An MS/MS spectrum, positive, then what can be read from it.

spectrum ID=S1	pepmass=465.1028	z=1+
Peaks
55.018[10.4] = C3H3O+,
67.019[9.2],
68.998[36.0] = C3HO2+,
69.032[10.8],
77.040[13.3],
81.033[17.3] = C5H5O+,
109.029[23.2] = C6H5O2+,
115.053[10.7] = C9H7+,
121.031[17.6],
123.044[9.9] = C7H7O2+,
127.052[22.6],
131.050[8.9],
137.023[48.2] = C7H5O3+,
153.018[100.0] = C7H5O4+,
155.047[36.3],
165.018[14.0] = C8H5O4+,
173.059[16.4],
183.042[26.0],
201.053[26.0],
229.049[47.0] = C13H9O4+,
257.045[12.7] = C14H9O5+,
303.050[13.5] = C15H11O7+
$$$$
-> Composition C21H21O12+; not identified further. Class: Flavonoids.

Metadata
Organism or sample type: Ginkgo biloba
MS platform: 6520B Q-TOF LC/MS
Preparation in this study: Purified compounds analysed by LC-ESI MS/MS on an Agilent 6520B Q-TOF in positive ionization mode, isolated precursor acquisition.
Run type: standard
Dataset: MS/MS spectra of 48 purified compounds from Ginkgo Biloba
